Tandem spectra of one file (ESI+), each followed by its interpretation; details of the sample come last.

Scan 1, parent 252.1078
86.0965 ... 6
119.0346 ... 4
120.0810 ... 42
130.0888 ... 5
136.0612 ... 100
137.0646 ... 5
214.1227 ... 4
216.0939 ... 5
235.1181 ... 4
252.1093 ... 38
C10H14N5O3+; most likely C10H13N5O3 as [M+H]+. No structure assigned. Retention time: 1.1 min.
Peak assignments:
119.0346 C5H3N4+
120.0810 C8H10N+
136.0612 C5H6N5+
252.1093 C10H14N5O3+ (precursor)
Ranked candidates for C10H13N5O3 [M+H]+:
cordycepin, Nc1ncnc2c1ncn2C1OC(CO)CC1O (30%)
Deoxyadenosine, Nc1ncnc2c1ncn2C1CC(O)C(CO)O1 (6%)
5'-deoxyadenosine, CC1OC(n2cnc3c(N)ncnc32)C(O)C1O (4%)
not listed (60%)

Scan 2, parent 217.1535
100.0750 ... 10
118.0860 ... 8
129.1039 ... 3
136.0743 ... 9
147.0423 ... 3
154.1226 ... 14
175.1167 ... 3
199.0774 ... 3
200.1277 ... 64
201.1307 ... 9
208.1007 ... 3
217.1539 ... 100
C10H21N2O3+; most likely C10H20N2O3 as [M+H]+. No structure assigned. Class: Carboxylic acids and derivatives. Retention time: 1.7 min.
Peak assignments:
100.0750 C5H10NO+
118.0860 C5H12NO2+ (C5H9NO lost)
136.0743 C8H10NO+ (C2H11NO2 lost)
154.1226 C9H16NO+ (CH5NO2 lost)
200.1277 C10H18NO3+ (NH3 lost)
217.1539 C10H21N2O3+ (precursor)
Ranked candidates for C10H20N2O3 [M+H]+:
2-(5-aminopentanoylamino)-3-methylbutanoic acid, CC(C)C(NC(=O)CCCCN)C(=O)O (34%)
not listed (66%)

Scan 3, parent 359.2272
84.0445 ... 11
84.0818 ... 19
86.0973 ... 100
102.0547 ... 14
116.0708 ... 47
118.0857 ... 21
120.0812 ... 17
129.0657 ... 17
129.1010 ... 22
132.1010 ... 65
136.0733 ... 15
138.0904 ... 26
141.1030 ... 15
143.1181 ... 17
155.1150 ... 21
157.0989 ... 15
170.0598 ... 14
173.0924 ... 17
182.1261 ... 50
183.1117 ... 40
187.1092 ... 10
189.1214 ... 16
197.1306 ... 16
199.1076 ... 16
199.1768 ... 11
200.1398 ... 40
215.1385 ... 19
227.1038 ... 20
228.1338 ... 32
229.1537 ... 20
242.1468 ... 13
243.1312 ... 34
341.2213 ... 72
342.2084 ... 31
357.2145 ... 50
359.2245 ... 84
C16H31N4O5+; most likely C16H30N4O5 as [M+H]+. No structure assigned. Retention time: 2.2 min.
Peak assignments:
84.0445 C4H6NO+
84.0818 C5H10N+
86.0973 C5H12N+
102.0547 C4H8NO2+
116.0708 C5H10NO2+
118.0857 C5H12NO2+
120.0812 C8H10N+
129.0657 C5H9N2O2+
129.1010 C6H13N2O+
132.1010 C6H14NO2+
138.0904 C8H12NO+
141.1030 C7H13N2O+
143.1181 C7H15N2O+
170.0598 C11H8NO+
173.0924 C7H13N2O3+
183.1117 C9H15N2O2+
189.1214 C8H17N2O3+
199.1076 C9H15N2O3+
200.1398 C9H18N3O2+
215.1385 C10H19N2O3+
228.1338 C10H18N3O3+
229.1537 C11H21N2O3+
243.1312 C11H19N2O4+
359.2245 C16H31N4O5+ (precursor)

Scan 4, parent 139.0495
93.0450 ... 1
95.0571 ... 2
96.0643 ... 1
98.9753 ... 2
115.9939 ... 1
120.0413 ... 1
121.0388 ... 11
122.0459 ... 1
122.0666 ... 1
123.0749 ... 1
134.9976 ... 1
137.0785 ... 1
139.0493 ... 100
C6H7N2O2+; most likely C6H6N2O2 as [M+H]+. No structure assigned. Retention time: 0.5 min.
Peak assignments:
93.0450 C5H5N2+ (CH2O2 lost)
121.0388 C6H5N2O+ (H2O lost)
139.0493 C6H7N2O2+ (precursor)
Ranked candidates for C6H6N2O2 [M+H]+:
Urocanic acid, O=C(O)C=Cc1cnc[nH]1 (34%)
2-aminonicotinic acid, Nc1ncccc1C(=O)O (10%)
4-aminonicotinic acid, Nc1ccncc1C(=O)O (6%)
Nicoxamat, O=C(NO)c1cccnc1 (4%)
not listed (46%)

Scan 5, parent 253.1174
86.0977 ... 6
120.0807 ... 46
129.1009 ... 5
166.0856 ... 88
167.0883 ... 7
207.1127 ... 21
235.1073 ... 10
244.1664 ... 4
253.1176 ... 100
Level 3: C12H16N2O4 | [M+H]+ | Ser-phe or isomer | NC(CO)C(=O)NC(Cc1ccccc1)C(=O)O. Retention time: 1.8 min.
Peak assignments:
120.0807 C8H10N+
129.1009 C6H13N2O+
166.0856 C9H12NO2+ (C3H5NO2 lost)
207.1127 C11H15N2O2+ (CH2O2 lost)
235.1073 C12H15N2O3+ (H2O lost)
253.1176 C12H17N2O4+ (precursor)

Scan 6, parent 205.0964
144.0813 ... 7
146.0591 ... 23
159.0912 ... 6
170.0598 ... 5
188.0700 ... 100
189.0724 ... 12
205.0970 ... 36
Neutral formula C11H12N2O2 ([M+H]+); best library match Tryptophan, SMILES NC(Cc1c[nH]c2ccccc12)C(=O)O. The isomer O=C(O)CNCc1c[nH]c2ccccc12 fits about as well. Retention time: 1.9 min.
Peak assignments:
144.0813 C10H10N+ (CH3NO2 lost)
146.0591 C9H8NO+ (C2H5NO lost)
159.0912 C10H11N2+ (CH2O2 lost)
170.0598 C11H8NO+ (H2O + NH3 lost)
188.0700 C11H10NO2+ (NH3 lost)
205.0970 C11H13N2O2+ (precursor)

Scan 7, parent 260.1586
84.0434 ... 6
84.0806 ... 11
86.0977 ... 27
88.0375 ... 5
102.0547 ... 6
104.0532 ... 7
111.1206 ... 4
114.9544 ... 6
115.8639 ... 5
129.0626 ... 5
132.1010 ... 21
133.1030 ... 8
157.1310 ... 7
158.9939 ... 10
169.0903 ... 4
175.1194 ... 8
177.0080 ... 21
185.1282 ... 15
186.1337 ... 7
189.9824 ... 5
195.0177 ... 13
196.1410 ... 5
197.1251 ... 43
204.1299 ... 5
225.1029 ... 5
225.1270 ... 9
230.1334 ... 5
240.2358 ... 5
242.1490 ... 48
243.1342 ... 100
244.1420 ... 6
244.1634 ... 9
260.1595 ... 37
C11H22N3O4+; most likely C11H21N3O4 as [M+H]+. No structure assigned. Class: Carboxylic acids and derivatives. Retention time: 1.5 min.
Peak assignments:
84.0434 C4H6NO+
84.0806 C5H10N+
102.0547 C4H8NO2+
132.1010 C6H14NO2+
185.1282 C9H17N2O2+ (C2H5NO2 lost)
242.1490 C11H20N3O3+ (H2O lost)
243.1342 C11H19N2O4+ (NH3 lost)
260.1595 C11H22N3O4+ (precursor)

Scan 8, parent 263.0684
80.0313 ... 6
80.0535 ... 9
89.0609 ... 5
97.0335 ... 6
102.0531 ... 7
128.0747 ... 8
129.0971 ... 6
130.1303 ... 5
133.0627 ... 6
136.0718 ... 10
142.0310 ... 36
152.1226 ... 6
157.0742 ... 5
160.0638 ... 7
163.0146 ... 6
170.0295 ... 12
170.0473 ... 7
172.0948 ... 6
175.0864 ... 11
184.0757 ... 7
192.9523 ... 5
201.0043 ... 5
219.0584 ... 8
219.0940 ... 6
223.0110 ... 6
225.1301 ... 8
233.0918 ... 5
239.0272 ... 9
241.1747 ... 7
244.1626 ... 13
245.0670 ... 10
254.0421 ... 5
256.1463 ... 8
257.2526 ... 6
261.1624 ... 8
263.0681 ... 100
No confident match or formula. Retention time: 1.4 min.

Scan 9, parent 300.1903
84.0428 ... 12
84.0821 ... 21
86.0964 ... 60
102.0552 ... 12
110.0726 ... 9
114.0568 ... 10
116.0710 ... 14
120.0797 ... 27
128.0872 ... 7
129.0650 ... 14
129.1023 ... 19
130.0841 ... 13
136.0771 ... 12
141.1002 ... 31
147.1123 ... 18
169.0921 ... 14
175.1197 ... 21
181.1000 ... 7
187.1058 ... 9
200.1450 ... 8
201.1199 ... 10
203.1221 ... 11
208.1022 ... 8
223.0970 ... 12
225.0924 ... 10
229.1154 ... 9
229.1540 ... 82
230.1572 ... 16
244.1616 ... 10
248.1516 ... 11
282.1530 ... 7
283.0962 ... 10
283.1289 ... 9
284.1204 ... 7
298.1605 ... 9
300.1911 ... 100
C14H26N3O4+; most likely C14H25N3O4 as [M+H]+. No structure assigned. Retention time: 2.0 min.
Peak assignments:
84.0428 C4H6NO+
86.0964 C5H12N+
102.0552 C4H8NO2+
116.0710 C5H10NO2+
120.0797 C8H10N+
129.0650 C5H9N2O2+
129.1023 C6H13N2O+
147.1123 C6H15N2O2+
187.1058 C8H15N2O3+
229.1540 C11H21N2O3+ (C3H5NO lost)
300.1911 C14H26N3O4+ (precursor)
Ranked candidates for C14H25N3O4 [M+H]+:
Ala-Pro-Ile, CCC(C)C(NC(=O)C1CCCN1C(=O)C(C)N)C(=O)O (14%)
Ala-Pro-Leu, CC(C)CC(NC(=O)C1CCCN1C(=O)C(C)N)C(=O)O (7%)
not listed (79%)

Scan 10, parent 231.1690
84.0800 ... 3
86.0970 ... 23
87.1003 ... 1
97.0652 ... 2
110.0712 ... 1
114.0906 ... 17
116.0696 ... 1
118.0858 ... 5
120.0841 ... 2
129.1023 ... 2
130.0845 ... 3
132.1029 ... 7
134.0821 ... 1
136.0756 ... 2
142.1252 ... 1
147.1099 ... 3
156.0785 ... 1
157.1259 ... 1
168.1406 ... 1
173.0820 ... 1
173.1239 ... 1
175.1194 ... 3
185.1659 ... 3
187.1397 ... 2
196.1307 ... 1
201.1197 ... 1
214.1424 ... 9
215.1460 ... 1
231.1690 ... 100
C11H23N2O3+; most likely C11H22N2O3 as [M+H]+. No structure assigned. Class: Carboxylic acids and derivatives. Retention time: 1.9 min.
Peak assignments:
84.0800 C5H10N+
86.0970 C5H12N+
97.0652 C6H9O+
114.0906 C6H12NO+
116.0696 C5H10NO2+
118.0858 C5H12NO2+
129.1023 C6H13N2O+
130.0845 C6H12NO2+
132.1029 C6H14NO2+ (C5H9NO lost)
134.0821 C5H12NO3+ (C6H11N lost)
136.0756 C8H10NO+ (C3H13NO2 lost)
185.1659 C10H21N2O+ (CH2O2 lost)
214.1424 C11H20NO3+ (NH3 lost)
231.1690 C11H23N2O3+ (precursor)
Ranked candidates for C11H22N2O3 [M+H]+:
2-(6-aminohexanoylamino)-3-methylbutanoic acid, CC(C)C(NC(=O)CCCCCN)C(=O)O (33%)
2-[(5-amino-2-methylpentanoyl)amino]-3-methylbutanoic acid, CC(CCCN)C(=O)NC(C(=O)O)C(C)C (4%)
2-(6-aminohexanoylamino)pentanoic acid, CCCC(NC(=O)CCCCCN)C(=O)O (3%)
not listed (60%)

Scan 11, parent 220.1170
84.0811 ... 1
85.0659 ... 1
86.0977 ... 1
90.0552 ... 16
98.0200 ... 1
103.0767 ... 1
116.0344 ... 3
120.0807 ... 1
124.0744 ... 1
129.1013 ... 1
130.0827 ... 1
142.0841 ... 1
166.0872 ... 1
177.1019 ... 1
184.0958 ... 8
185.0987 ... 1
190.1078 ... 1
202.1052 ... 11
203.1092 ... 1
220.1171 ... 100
[M+H]+ of pantothenic acid (C9H17NO5); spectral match. CC(C)(CO)C(O)C(=O)NCCC(=O)O. Retention time: 1.8 min.
Peak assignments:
85.0659 C5H9O+
90.0552 C3H8NO2+
116.0344 C4H6NO3+ (*C(=O)NCCC(=O)O)
124.0744 C7H10NO+ (C2H8O4 lost)
166.0872 C9H12NO2+ (3 H2O lost)
184.0958 C9H14NO3+ (2 H2O lost)
202.1052 C9H16NO4+ (H2O lost)
220.1171 C9H18NO5+ (precursor)

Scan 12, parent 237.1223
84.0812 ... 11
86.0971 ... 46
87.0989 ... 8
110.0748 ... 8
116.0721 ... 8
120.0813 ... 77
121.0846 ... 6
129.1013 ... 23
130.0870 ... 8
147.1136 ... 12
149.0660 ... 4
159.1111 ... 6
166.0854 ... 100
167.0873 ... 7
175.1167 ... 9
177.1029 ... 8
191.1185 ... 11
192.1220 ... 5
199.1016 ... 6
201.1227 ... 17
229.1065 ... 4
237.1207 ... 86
C12H17N2O3+; most likely C12H16N2O3 as [M+H]+. No structure assigned. Class: Carboxylic acids and derivatives. Retention time: 1.9 min.
Peak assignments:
84.0812 C5H10N+
86.0971 C5H12N+
120.0813 C8H10N+
129.1013 C6H13N2O+
130.0870 C6H12NO2+
166.0854 C9H12NO2+ (C3H5NO lost)
177.1029 C10H13N2O+ (C2H4O2 lost)
191.1185 C11H15N2O+ (CH2O2 lost)
237.1207 C12H17N2O3+ (precursor)
Ranked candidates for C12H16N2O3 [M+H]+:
Ala-phe, CC(N)C(=O)NC(Cc1ccccc1)C(=O)O (26%)
beta-Ala-Phe, NCCC(=O)NC(Cc1ccccc1)C(=O)O (5%)
2-[[2-(methylamino)acetyl]amino]-3-phenylpropanoic acid, CNCC(=O)NC(Cc1ccccc1)C(=O)O (in silico) (3%)
not listed (66%)

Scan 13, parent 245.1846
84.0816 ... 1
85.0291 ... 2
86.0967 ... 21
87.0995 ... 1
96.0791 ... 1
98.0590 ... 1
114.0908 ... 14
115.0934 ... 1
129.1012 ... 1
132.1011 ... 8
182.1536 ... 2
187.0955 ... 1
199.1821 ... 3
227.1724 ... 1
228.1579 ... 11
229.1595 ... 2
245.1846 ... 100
C12H25N2O3+; most likely C12H24N2O3 as [M+H]+. No structure assigned. Class: Carboxylic acids and derivatives. Retention time: 2.2 min.
Peak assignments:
84.0816 C5H10N+
85.0291 C4H5O2+
86.0967 C5H12N+
96.0791 C6H10N+
98.0590 C5H8NO+
114.0908 C6H12NO+
129.1012 C6H13N2O+
132.1011 C6H14NO2+
182.1536 C11H20NO+ (CH5NO2 lost)
228.1579 C12H22NO3+ (NH3 lost)
245.1846 C12H25N2O3+ (precursor)
Ranked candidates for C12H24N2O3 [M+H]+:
2-(6-aminohexanoylamino)-4-methylpentanoic acid, CC(C)CC(NC(=O)CCCCCN)C(=O)O (22%)
2-(6-aminohexanoylamino)-3-methylpentanoic acid, CCC(C)C(NC(=O)CCCCCN)C(=O)O (8%)
N-(6-aminohexanoyl)-6-aminohexanoic acid, NCCCCCC(=O)NCCCCCC(=O)O (7%)
not listed (63%)

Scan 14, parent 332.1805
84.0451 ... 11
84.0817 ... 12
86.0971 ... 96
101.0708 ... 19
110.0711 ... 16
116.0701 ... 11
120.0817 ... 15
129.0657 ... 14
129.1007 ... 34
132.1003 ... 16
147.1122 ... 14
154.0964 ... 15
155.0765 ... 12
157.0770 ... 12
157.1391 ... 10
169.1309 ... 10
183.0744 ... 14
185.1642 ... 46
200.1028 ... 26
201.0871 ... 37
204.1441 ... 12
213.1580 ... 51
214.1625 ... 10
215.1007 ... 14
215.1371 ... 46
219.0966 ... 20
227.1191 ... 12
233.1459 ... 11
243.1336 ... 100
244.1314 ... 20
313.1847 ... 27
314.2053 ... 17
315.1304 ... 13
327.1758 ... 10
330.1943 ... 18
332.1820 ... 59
C14H26N3O6+; most likely C14H25N3O6 as [M+H]+. No structure assigned. Retention time: 1.9 min.
Peak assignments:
84.0451 C4H6NO+
84.0817 C5H10N+
86.0971 C5H12N+
101.0708 C4H9N2O+
110.0711 C5H8N3+
116.0701 C5H10NO2+
120.0817 C8H10N+
129.0657 C5H9N2O2+
129.1007 C6H13N2O+
132.1003 C6H14NO2+
147.1122 C6H15N2O2+
154.0964 C7H12N3O+
157.0770 C10H9N2+
183.0744 C8H11N2O3+
185.1642 C10H21N2O+
200.1028 C8H14N3O3+
201.0871 C8H13N2O4+
213.1580 C11H21N2O2+
215.1007 C9H15N2O4+
215.1371 C10H19N2O3+
219.0966 C8H15N2O5+
243.1336 C11H19N2O4+ (C3H7NO2 lost)
332.1820 C14H26N3O6+ (precursor)

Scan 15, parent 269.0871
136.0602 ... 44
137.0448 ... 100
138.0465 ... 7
Best structure, with high confidence: Inosine, O=c1nc[nH]c2c1ncn2C1OC(CO)C(O)C1O (C10H12N4O5, [M+H]+). Class: Purine nucleosides. Retention time: 0.9 min.
Peak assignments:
136.0602 C4H10NO4+
137.0448 C5H5N4O+ (*n1cnc2c(=O)nc[nH]c21)
Ranked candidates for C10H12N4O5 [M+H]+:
Inosine, O=c1nc[nH]c2c1ncn2C1OC(CO)C(O)C1O (91%)
not listed (9%)

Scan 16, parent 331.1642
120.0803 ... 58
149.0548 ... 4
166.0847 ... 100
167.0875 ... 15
The ion is C18H23N2O4+. Class: Carboxylic acids and derivatives. Retention time: 1.2 min.
Peak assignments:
120.0803 C8H10N+
149.0548 C4H9N2O4+
166.0847 C9H12NO2+

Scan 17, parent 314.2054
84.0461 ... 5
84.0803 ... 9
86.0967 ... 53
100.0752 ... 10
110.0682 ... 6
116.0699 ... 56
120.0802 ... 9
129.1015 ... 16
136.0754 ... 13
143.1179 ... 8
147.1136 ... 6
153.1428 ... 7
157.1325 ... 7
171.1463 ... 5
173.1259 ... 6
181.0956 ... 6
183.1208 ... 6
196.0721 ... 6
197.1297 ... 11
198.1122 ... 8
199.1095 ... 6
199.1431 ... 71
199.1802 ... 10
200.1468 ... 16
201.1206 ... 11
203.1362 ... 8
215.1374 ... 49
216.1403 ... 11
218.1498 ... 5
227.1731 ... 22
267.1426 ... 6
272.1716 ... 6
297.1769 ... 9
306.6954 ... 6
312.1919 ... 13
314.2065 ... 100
C15H28N3O4+; most likely C15H27N3O4 as [M+H]+. No structure assigned. Retention time: 2.1 min.
Peak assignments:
84.0803 C5H10N+
86.0967 C5H12N+
100.0752 C5H10NO+
116.0699 C5H10NO2+
120.0802 C8H10N+
129.1015 C6H13N2O+
136.0754 C8H10NO+
143.1179 C7H15N2O+
147.1136 C6H15N2O2+
157.1325 C8H17N2O+
181.0956 C9H13N2O2+
198.1122 C10H16NO3+
199.1431 C10H19N2O2+
199.1802 C11H23N2O+
215.1374 C10H19N2O3+ (C5H9NO lost)
218.1498 C9H20N3O3+ (C6H8O lost)
227.1731 C12H23N2O2+ (C3H5NO2 lost)
314.2065 C15H28N3O4+ (precursor)

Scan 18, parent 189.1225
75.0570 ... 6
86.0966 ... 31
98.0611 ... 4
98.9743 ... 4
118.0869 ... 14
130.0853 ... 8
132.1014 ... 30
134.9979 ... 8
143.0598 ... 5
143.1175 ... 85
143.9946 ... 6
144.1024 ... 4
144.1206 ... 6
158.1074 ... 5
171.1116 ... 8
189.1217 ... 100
C8H17N2O3+; most likely C8H16N2O3 as [M+H]+. No structure assigned. Class: Carboxylic acids and derivatives. Retention time: 1.3 min.
Peak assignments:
86.0966 C5H12N+
98.0611 C5H8NO+ (C3H9NO2 lost)
118.0869 C5H12NO2+ (C3H5NO lost)
130.0853 C6H12NO2+ (C2H5NO lost)
132.1014 C6H14NO2+ (C2H3NO lost)
143.1175 C7H15N2O+ (CH2O2 lost)
144.1024 C7H14NO2+ (CH3NO lost)
171.1116 C8H15N2O2+ (H2O lost)
189.1217 C8H17N2O3+ (precursor)
Ranked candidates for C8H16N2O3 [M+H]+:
Gly-Ile, CCC(C)C(NC(=O)CN)C(=O)O (17%)
not listed (83%)

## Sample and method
Species: Mus musculus
Acquired on: maXis
Preparation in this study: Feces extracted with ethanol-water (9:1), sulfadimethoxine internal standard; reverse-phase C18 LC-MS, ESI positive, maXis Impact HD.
Sample: treatment: high-fat diet; time: 6 months; strain: C57Bl/6; health: NASH, obesity; genotype: wild type; antibiotics: none; material: feces; extract: ethanol-water (9:1); method: reverse phase C18, ESI positive, maXis Impact HD
Data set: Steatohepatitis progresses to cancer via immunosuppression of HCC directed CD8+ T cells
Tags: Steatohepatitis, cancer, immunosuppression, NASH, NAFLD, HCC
